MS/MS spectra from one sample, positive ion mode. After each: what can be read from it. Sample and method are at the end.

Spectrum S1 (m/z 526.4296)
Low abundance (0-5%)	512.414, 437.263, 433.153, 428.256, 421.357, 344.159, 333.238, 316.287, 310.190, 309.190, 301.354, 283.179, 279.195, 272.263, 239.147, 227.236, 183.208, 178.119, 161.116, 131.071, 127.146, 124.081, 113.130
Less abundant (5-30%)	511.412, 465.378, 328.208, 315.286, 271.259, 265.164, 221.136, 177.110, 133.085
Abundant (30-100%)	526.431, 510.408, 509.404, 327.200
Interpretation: C27H60NO8+; most likely C27H56O8 as [M+NH4]+. No structure assigned. Class: Organooxygen compounds. (p = 0.95). Retention 6.7 min.
Candidates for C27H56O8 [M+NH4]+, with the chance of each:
- 0.16 CC(C)CCCCCCCCCCOCCOCCOCCOCCOCCOCCOCCO
- 0.13 CCCCCCCCCCCCCOCCOCCOCCOCCOCCOCCOCCO
- 0.71 something else
Fragment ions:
- 183.208 C13H27+
- 265.164 C12H25O6+
- 271.259 C17H35O2+
- 327.200 C14H31O8+
- 465.378 C25H53O7+
- 509.404 C27H57O8+
- 526.431 precursor

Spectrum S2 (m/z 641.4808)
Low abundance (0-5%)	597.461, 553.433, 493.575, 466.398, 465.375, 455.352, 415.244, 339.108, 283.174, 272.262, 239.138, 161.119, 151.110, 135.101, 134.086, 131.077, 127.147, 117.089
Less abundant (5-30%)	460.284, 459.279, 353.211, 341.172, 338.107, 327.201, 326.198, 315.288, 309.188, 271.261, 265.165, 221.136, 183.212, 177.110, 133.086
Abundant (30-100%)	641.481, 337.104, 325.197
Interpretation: C33H69O11+; most likely C33H68O11 as [M+H]+. No structure assigned. Class: Organooxygen compounds. (p = 0.92). Retention 6.7 min.
Candidates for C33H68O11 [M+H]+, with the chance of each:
- 0.24 C13-Alcohol-10-ethoxylate, CCCCCCCCCCCCCOCCOCCOCCOCCOCCOCCOCCOCCOCCOCCO
- 0.04 CC(C)CCCCCCCCCCOCCOCCOCCOCCOCCOCCOCCOCCOCCOCCO
- 0.72 something else
Fragment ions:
- 133.086 C6H13O3+
- 177.110 C8H17O4+
- 183.212 C13H27+
- 221.136 C10H21O5+
- 265.165 C12H25O6+
- 271.261 C17H35O2+
- 309.188 C14H29O7+
- 315.288 C19H39O3+
- 325.197 C18H29O5+
- 353.211 C16H33O8+
- 459.279 C20H43O11+
- 641.481 precursor

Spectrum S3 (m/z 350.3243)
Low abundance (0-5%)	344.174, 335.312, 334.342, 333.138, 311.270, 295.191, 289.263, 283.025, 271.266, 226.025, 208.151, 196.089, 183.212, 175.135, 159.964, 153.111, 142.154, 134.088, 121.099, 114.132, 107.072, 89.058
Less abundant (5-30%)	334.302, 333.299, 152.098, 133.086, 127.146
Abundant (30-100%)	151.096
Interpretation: C19H44NO4+; most likely C19H40O4 as [M+NH4]+. No structure assigned. Class: Organooxygen compounds. (p = 0.92). Retention 6.8 min.
Fragment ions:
- 127.146 C9H19+
- 151.096 C6H15O4+
- 333.299 C19H41O4+

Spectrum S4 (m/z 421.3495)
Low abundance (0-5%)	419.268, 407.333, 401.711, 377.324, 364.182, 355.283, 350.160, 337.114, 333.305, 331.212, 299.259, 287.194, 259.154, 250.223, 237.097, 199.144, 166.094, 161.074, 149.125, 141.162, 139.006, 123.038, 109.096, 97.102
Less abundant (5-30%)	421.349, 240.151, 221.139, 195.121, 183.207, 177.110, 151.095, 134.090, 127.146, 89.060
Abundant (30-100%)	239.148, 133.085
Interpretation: C23H49O6+; most likely C23H48O6 as [M+H]+. No structure assigned. Class: Organooxygen compounds. (p = 0.92). Retention 6.8 min.
Candidates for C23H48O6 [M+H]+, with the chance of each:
- 0.46 2-[2-[2-[2-(2-tridecoxyethoxy)ethoxy]ethoxy]ethoxy]ethanol, CCCCCCCCCCCCCOCCOCCOCCOCCOCCO
- 0.04 CC(C)CC(C)CC(C)CC(C)COCCOCCOCCOCCOCCO
- 0.03 CC(C)CC(C)CCCC(C)CCOCCOCCOCCOCCOCCO
- 0.47 something else
Fragment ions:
- 127.146 C9H19+
- 151.095 C6H15O4+
- 195.121 C8H19O5+
- 239.148 C10H23O6+
- 355.283 C21H39O4+
- 377.324 C21H45O5+
- 407.333 C22H47O6+
- 421.349 precursor

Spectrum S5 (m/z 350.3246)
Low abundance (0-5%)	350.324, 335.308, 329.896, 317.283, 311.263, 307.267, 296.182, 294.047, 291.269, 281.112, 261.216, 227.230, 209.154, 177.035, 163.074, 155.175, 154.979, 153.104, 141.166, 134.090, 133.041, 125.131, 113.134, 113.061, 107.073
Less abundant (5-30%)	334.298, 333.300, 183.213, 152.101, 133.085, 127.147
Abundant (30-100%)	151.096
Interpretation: C19H44NO4+; most likely C19H40O4 as [M+NH4]+. No structure assigned. (p = 0.96). Retention 6.8 min.
Candidates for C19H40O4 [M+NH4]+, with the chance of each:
- 0.10 2-[2-(2-tridecoxyethoxy)ethoxy]ethanol, CCCCCCCCCCCCCOCCOCCOCCO
- 0.04 2-[2-[2-(11-methyldodecoxy)ethoxy]ethoxy]ethanol, CC(C)CCCCCCCCCCOCCOCCOCCO
- 0.86 something else
Fragment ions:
- 127.147 C9H19+
- 151.096 C6H15O4+
- 333.300 C19H41O4+
- 350.324 precursor

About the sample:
Species: Homo sapiens
Instrument: maXis
Sample: material: skin swab
Title: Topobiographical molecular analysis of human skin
